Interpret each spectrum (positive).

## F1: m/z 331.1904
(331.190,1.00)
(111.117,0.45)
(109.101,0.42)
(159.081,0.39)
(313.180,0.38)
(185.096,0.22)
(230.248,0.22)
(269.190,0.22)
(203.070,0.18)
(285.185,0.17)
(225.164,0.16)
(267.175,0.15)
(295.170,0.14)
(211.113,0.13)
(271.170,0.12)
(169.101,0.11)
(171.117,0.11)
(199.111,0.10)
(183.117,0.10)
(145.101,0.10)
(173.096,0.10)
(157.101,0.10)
Composition C20H27O4+; not identified further. Observed at 8.8 min.
Peak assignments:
- 331.190 = precursor
- 313.180 = C20H25O3+
- 295.170 = C20H23O2+
- 285.185 = C19H25O2+
- 271.170 = C18H23O2+
- 269.190 = C19H25O+
- 267.175 = C19H23O+
- 225.164 = C17H21+
- 211.113 = C15H15O+
- 203.070 = C12H11O3+
- 199.111 = C14H15O+
- 185.096 = C13H13O+
- 183.117 = C14H15+
- 173.096 = C12H13O+
- 171.117 = C13H15+
- 169.101 = C13H13+
- 159.081 = C11H11O+
- 157.101 = C12H13+
- 145.101 = C11H13+
- 111.117 = C8H15+
- 109.101 = C8H13+

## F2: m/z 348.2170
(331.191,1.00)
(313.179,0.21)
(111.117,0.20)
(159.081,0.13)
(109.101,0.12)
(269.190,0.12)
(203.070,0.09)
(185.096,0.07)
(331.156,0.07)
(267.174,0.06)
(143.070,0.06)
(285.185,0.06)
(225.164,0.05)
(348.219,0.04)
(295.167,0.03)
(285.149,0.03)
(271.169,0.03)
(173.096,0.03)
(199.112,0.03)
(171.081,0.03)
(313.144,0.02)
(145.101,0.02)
C20H30NO4+; most likely C20H26O4 as [M+NH4]+. No structure assigned. Observed at 8.8 min.
Peak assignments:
- 348.219 = precursor
- 331.191 = C20H27O4+
- 313.179 = C20H25O3+
- 285.185 = C19H25O2+
- 269.190 = C19H25O+
- 267.174 = C19H23O+
- 225.164 = C17H21+
- 203.070 = C12H11O3+
- 185.096 = C13H13O+
- 159.081 = C11H11O+
- 143.070 = C7H11O3+
- 111.117 = C8H15+
- 109.101 = C8H13+

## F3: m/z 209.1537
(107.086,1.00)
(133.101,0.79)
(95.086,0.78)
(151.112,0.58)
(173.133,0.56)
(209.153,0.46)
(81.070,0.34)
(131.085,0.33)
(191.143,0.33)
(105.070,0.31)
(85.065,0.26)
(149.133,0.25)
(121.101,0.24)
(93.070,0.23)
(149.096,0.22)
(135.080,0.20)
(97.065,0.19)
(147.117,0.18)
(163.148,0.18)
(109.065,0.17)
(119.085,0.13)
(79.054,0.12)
Composition C13H21O2+; not identified further. Observed at 8.8 min.
Peak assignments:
- 209.153 = precursor
- 191.143 = C13H19O+
- 173.133 = C13H17+
- 163.148 = C12H19+
- 151.112 = C10H15O+
- 149.133 = C11H17+
- 149.096 = C10H13O+
- 147.117 = C11H15+
- 135.080 = C9H11O+
- 133.101 = C10H13+
- 131.085 = C10H11+
- 121.101 = C9H13+
- 119.085 = C9H11+
- 109.065 = C7H9O+
- 107.086 = C8H11+
- 105.070 = C8H9+
- 97.065 = C6H9O+
- 95.086 = C7H11+
- 93.070 = C7H9+
- 85.065 = C5H9O+
- 81.070 = C6H9+
- 79.054 = C6H7+

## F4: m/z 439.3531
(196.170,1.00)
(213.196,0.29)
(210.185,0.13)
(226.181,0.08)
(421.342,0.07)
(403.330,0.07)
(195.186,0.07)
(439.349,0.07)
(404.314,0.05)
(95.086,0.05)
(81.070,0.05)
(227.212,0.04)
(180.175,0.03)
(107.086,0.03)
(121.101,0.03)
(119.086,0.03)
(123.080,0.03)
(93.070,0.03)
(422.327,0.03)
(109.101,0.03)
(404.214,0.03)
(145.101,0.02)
Composition C25H47N2O4+; not identified further. Observed at 8.9 min.
Peak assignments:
- 439.349 = precursor
- 421.342 = C25H45N2O3+
- 226.181 = C13H24NO2+
- 213.196 = C12H25N2O+
- 210.185 = C13H24NO+
- 196.170 = C12H22NO+
- 195.186 = C12H23N2+
- 95.086 = C7H11+
- 81.070 = C6H9+

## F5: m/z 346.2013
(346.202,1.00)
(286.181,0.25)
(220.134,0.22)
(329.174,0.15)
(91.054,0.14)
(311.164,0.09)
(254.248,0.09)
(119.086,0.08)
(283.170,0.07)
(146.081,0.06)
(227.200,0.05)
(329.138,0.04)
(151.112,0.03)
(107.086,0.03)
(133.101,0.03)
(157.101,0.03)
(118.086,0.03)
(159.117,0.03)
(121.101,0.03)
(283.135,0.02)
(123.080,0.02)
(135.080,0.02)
Composition C20H28NO4+; not identified further. Observed at 8.9 min.
Peak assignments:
- 346.202 = precursor
- 329.174 = C20H25O4+
- 311.164 = C20H23O3+
- 286.181 = C18H24NO2+
- 283.170 = C19H23O2+
- 220.134 = C13H18NO2+
- 159.117 = C12H15+
- 157.101 = C12H13+
- 151.112 = C10H15O+
- 146.081 = C6H12NO3+
- 135.080 = C9H11O+
- 133.101 = C10H13+
- 123.080 = C8H11O+
- 121.101 = C9H13+
- 119.086 = C9H11+
- 118.086 = C5H12NO2+
- 107.086 = C8H11+
- 91.054 = C7H7+

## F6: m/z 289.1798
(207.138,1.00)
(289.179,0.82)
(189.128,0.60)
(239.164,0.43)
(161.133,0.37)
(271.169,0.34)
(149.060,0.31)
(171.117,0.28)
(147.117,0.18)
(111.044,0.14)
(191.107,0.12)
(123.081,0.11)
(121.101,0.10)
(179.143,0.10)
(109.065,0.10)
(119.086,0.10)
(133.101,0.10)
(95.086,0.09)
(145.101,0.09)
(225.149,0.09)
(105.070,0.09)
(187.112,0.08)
Composition C18H25O3+; not identified further. Observed at 8.9 min.
Peak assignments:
- 289.179 = precursor
- 271.169 = C18H23O2+
- 239.164 = C14H23O3+
- 225.149 = C13H21O3+
- 207.138 = C13H19O2+
- 191.107 = C12H15O2+
- 189.128 = C13H17O+
- 187.112 = C13H15O+
- 179.143 = C12H19O+
- 171.117 = C13H15+
- 161.133 = C12H17+
- 149.060 = C9H9O2+
- 147.117 = C11H15+
- 145.101 = C11H13+
- 133.101 = C10H13+
- 123.081 = C8H11O+
- 121.101 = C9H13+
- 119.086 = C9H11+
- 111.044 = C6H7O2+
- 109.065 = C7H9O+
- 105.070 = C8H9+
- 95.086 = C7H11+

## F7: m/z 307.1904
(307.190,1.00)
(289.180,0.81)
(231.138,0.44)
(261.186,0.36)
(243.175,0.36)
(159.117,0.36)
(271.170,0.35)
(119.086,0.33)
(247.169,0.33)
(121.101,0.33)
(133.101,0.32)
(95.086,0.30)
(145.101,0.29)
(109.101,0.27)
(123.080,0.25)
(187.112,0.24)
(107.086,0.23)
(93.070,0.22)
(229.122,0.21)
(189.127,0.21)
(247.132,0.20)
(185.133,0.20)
Composition C18H27O4+; not identified further. Observed at 8.9 min.
Peak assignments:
- 307.190 = precursor
- 289.180 = C18H25O3+
- 271.170 = C18H23O2+
- 261.186 = C17H25O2+
- 247.169 = C16H23O2+
- 243.175 = C17H23O+
- 231.138 = C15H19O2+
- 229.122 = C15H17O2+
- 189.127 = C13H17O+
- 187.112 = C13H15O+
- 185.133 = C14H17+
- 159.117 = C12H15+
- 145.101 = C11H13+
- 133.101 = C10H13+
- 123.080 = C8H11O+
- 121.101 = C9H13+
- 119.086 = C9H11+
- 109.101 = C8H13+
- 107.086 = C8H11+
- 95.086 = C7H11+
- 93.070 = C7H9+

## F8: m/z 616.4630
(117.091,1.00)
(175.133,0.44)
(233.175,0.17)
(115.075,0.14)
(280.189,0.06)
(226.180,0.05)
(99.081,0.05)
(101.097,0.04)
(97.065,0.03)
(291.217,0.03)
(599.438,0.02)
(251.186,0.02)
PPG (10), CC(O)COC(C)COC(C)COC(C)COC(C)COC(C)COC(C)COC(C)COC(C)COC(C)CO or a close isomer (C30H62O11, [M+NH4]+). Class: Organooxygen compounds. Observed at 8.9 min.
Possible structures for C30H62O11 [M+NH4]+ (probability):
- PPG (10), CC(O)COC(C)COC(C)COC(C)COC(C)COC(C)COC(C)COC(C)COC(C)COC(C)CO: 48%
- CC(O)COC(C)COC(C)COC(C)COC(C)COCC(C)OCC(C)OCC(C)OCC(C)OCC(C)O: 10%
- something else: 42%
Peak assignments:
- 233.175 = C12H25O4+
- 226.180 = C13H24NO2+
- 175.133 = C9H19O3+
- 117.091 = C6H13O2+
- 115.075 = C6H11O2+
- 99.081 = C6H11O+

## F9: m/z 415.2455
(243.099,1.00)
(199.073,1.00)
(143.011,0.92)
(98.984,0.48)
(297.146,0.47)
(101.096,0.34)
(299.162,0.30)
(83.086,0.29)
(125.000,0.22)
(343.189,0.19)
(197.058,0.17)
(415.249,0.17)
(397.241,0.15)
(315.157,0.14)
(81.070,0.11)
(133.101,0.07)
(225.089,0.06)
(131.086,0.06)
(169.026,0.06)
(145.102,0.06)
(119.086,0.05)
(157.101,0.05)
C18H39O8P, [M+H]+: CCCCOCCOP(=O)(OCCOCCCC)OCCOCCC(C)O or an isomer (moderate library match). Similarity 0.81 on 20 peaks. Observed at 8.9 min.
Peak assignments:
- 415.249 = precursor
- 343.189 = C14H32O7P+
- 315.157 = C12H28O7P+
- 299.162 = C12H28O6P+
- 297.146 = C12H26O6P+
- 243.099 = C8H20O6P+
- 225.089 = C8H18O5P+
- 199.073 = C6H16O5P+
- 197.058 = C6H14O5P+
- 169.026 = C4H10O5P+
- 143.011 = C2H8O5P+
- 125.000 = C2H6O4P+
- 101.096 = C6H13O+
- 98.984 = H4O4P+
- 83.086 = C6H11+
- 81.070 = C6H9+

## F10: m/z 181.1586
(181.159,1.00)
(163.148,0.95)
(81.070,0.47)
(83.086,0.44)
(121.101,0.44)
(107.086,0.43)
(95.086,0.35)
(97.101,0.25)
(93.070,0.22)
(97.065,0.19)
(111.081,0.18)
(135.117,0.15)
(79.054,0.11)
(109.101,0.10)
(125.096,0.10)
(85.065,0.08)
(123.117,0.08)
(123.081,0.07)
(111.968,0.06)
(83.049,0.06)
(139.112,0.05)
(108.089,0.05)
Composition C12H21O+; not identified further. Observed at 8.9 min.
Peak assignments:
- 181.159 = precursor
- 163.148 = C12H19+
- 139.112 = C9H15O+
- 135.117 = C10H15+
- 125.096 = C8H13O+
- 123.117 = C9H15+
- 123.081 = C8H11O+
- 121.101 = C9H13+
- 111.081 = C7H11O+
- 109.101 = C8H13+
- 107.086 = C8H11+
- 97.101 = C7H13+
- 97.065 = C6H9O+
- 95.086 = C7H11+
- 93.070 = C7H9+
- 85.065 = C5H9O+
- 83.086 = C6H11+
- 83.049 = C5H7O+
- 81.070 = C6H9+
- 79.054 = C6H7+

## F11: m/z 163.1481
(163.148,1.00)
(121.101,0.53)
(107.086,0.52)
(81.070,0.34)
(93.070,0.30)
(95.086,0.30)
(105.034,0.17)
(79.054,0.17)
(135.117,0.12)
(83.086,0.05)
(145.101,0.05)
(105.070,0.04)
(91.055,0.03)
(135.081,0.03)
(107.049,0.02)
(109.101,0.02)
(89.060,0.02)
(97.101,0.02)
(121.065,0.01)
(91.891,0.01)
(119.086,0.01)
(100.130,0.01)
Composition C12H19+; not identified further. Observed at 8.9 min.
Peak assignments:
- 163.148 = precursor
- 135.117 = C10H15+
- 121.101 = C9H13+
- 107.086 = C8H11+
- 105.070 = C8H9+
- 95.086 = C7H11+
- 93.070 = C7H9+
- 91.055 = C7H7+
- 83.086 = C6H11+
- 81.070 = C6H9+
- 79.054 = C6H7+

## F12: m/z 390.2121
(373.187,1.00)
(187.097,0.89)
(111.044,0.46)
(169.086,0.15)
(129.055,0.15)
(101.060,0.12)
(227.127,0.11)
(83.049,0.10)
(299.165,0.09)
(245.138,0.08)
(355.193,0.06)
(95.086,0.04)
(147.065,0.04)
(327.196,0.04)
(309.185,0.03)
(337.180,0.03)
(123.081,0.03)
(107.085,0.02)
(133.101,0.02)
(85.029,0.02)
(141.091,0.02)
Ion C18H32NO8+; neutral C18H28O8, RDBE 5; structure open. Observed at 9.0 min.
Peak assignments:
- 373.187 = C18H29O8+
- 245.138 = C12H21O5+
- 227.127 = C12H19O4+
- 187.097 = C9H15O4+
- 169.086 = C9H13O3+
- 147.065 = C6H11O4+
- 129.055 = C6H9O3+
- 111.044 = C6H7O2+
- 101.060 = C5H9O2+
- 95.086 = C7H11+
- 83.049 = C5H7O+

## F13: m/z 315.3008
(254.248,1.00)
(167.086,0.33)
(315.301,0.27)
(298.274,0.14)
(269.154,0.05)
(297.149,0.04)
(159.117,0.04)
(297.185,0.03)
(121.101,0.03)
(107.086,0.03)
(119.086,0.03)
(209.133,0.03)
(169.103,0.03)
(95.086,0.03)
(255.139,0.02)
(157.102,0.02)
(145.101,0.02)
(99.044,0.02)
C18H39N2O2+; most likely C18H38N2O2 as [M+H]+. No structure assigned. Observed at 9.0 min.
Peak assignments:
- 315.301 = precursor
- 298.274 = C18H36NO2+
- 254.248 = C16H32NO+

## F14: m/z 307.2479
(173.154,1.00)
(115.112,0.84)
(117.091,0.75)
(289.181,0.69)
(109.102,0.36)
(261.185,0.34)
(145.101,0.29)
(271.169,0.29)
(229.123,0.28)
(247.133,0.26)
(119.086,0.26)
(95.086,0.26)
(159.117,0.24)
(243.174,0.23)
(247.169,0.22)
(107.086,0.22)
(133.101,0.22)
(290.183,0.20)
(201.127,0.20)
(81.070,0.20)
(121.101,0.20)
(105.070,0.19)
C16H35O5+; most likely C16H34O5 as [M+H]+. No structure assigned. Observed at 9.0 min.
Possible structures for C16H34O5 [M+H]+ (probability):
- CCCCOCC(C)OCC(C)OCC(C)OCC(C)O: 9%
- 2-[2-[2-(2-butoxypropoxy)propoxy]propoxy]propan-1-ol, CCCCOC(C)COC(C)COC(C)COC(C)CO: 3%
- something else: 88%
Peak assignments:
- 173.154 = C10H21O2+
- 159.117 = C12H15+
- 145.101 = C11H13+
- 133.101 = C10H13+
- 121.101 = C9H13+
- 119.086 = C9H11+
- 117.091 = C6H13O2+
- 115.112 = C7H15O+
- 109.102 = C8H13+
- 107.086 = C8H11+
- 105.070 = C8H9+
- 95.086 = C7H11+
- 81.070 = C6H9+

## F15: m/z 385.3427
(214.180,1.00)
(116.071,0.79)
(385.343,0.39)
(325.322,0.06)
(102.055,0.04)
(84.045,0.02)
C22H45N2O3+; most likely C22H44N2O3 as [M+H]+. No structure assigned. Observed at 9.0 min.
Peak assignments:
- 385.343 = precursor
- 325.322 = C20H41N2O+
- 214.180 = C12H24NO2+
- 116.071 = C5H10NO2+
- 102.055 = C4H8NO2+

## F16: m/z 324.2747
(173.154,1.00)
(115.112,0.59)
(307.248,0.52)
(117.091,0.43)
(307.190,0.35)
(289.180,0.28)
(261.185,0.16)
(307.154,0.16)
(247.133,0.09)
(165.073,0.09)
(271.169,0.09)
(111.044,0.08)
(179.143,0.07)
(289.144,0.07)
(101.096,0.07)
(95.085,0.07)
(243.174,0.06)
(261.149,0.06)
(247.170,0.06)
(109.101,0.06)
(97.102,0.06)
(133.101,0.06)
C16H38NO5+; most likely C16H34O5 as [M+NH4]+. No structure assigned. Class: Organooxygen compounds. Observed at 9.0 min.
Possible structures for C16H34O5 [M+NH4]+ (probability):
- CCCCOCC(C)OCC(C)OCC(C)OCC(C)O: 9%
- 3-[3-[3-(3-butoxypropoxy)propoxy]propoxy]propan-1-ol, CCCCOCCCOCCCOCCCOCCCO: 8%
- something else: 83%
Peak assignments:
- 307.248 = C16H35O5+
- 173.154 = C10H21O2+
- 133.101 = C10H13+
- 117.091 = C6H13O2+
- 115.112 = C7H15O+
- 111.044 = C6H7O2+
- 109.101 = C8H13+
- 101.096 = C6H13O+
- 97.102 = C7H13+
- 95.085 = C7H11+

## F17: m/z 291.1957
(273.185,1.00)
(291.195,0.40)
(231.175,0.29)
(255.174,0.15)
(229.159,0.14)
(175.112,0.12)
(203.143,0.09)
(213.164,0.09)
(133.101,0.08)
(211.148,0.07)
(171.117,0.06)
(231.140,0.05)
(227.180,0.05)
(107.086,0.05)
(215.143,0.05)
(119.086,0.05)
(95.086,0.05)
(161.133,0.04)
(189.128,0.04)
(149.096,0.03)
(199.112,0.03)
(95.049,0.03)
C18H27O3+; most likely C18H26O3 as [M+H]+. No structure assigned. Observed at 9.0 min.
Peak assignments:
- 291.195 = precursor
- 273.185 = C18H25O2+
- 255.174 = C18H23O+
- 231.175 = C16H23O+
- 229.159 = C16H21O+
- 227.180 = C17H23+
- 215.143 = C15H19O+
- 213.164 = C16H21+
- 211.148 = C16H19+
- 203.143 = C14H19O+
- 175.112 = C12H15O+
- 171.117 = C13H15+
- 161.133 = C12H17+
- 133.101 = C10H13+
- 119.086 = C9H11+
- 107.086 = C8H11+
- 95.086 = C7H11+

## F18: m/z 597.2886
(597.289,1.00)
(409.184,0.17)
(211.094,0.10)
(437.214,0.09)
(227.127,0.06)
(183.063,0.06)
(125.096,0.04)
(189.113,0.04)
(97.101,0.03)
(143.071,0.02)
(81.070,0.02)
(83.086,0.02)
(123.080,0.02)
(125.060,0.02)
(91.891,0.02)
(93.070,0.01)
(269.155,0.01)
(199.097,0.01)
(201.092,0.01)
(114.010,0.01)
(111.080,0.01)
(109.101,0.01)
C28H46NaO12+; most likely C28H46O12 as [M+Na]+. No structure assigned. Class: Glycerolipids. Observed at 9.0 min.
Peak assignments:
- 597.289 = precursor
- 437.214 = C21H34NaO8+
- 409.184 = C19H30NaO8+
- 227.127 = C12H19O4+
- 211.094 = C9H16NaO4+
- 199.097 = C10H15O4+
- 189.113 = C9H17O4+
- 183.063 = C7H12NaO4+
- 143.071 = C7H11O3+
- 125.096 = C8H13O+
- 125.060 = C7H9O2+
- 123.080 = C8H11O+
- 111.080 = C7H11O+
- 109.101 = C8H13+
- 97.101 = C7H13+
- 93.070 = C7H9+
- 83.086 = C6H11+
- 81.070 = C6H9+

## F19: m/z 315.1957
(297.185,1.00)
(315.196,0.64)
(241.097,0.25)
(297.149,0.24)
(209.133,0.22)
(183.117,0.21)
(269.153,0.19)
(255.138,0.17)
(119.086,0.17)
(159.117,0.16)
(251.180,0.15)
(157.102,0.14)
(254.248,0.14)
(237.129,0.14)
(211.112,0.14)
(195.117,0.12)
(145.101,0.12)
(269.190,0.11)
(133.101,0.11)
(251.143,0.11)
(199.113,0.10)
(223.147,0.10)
Composition C20H27O3+; not identified further. Observed at 9.0 min.
Peak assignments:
- 315.196 = precursor
- 297.185 = C20H25O2+
- 269.190 = C19H25O+
- 269.153 = C18H21O2+
- 255.138 = C17H19O2+
- 251.180 = C19H23+
- 251.143 = C18H19O+
- 223.147 = C17H19+
- 211.112 = C15H15O+
- 209.133 = C16H17+
- 199.113 = C14H15O+
- 195.117 = C15H15+
- 183.117 = C14H15+
- 159.117 = C12H15+
- 157.102 = C12H13+
- 145.101 = C11H13+
- 133.101 = C10H13+
- 119.086 = C9H11+

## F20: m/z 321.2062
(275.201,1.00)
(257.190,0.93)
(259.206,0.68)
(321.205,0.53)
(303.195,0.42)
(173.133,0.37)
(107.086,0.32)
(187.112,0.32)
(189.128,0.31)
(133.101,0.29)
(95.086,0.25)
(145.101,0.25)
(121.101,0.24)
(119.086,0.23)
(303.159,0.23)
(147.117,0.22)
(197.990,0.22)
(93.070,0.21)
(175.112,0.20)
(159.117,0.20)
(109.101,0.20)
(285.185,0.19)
C19H29O4+; most likely C19H28O4 as [M+H]+. No structure assigned. Observed at 9.1 min.
Peak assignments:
- 321.205 = precursor
- 303.195 = C19H27O3+
- 285.185 = C19H25O2+
- 275.201 = C18H27O2+
- 259.206 = C18H27O+
- 257.190 = C18H25O+
- 189.128 = C13H17O+
- 187.112 = C13H15O+
- 175.112 = C12H15O+
- 173.133 = C13H17+
- 159.117 = C12H15+
- 147.117 = C11H15+
- 145.101 = C11H13+
- 133.101 = C10H13+
- 121.101 = C9H13+
- 119.086 = C9H11+
- 109.101 = C8H13+
- 107.086 = C8H11+
- 95.086 = C7H11+
- 93.070 = C7H9+

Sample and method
Source given for the study: Ocean Environmental Samples
Instrument: Q Exactive
Method: Q Exactive
Study: 220420 EcoHABMBARI0421 EnvMetabOrbi
Tags: Ocean
MassIVE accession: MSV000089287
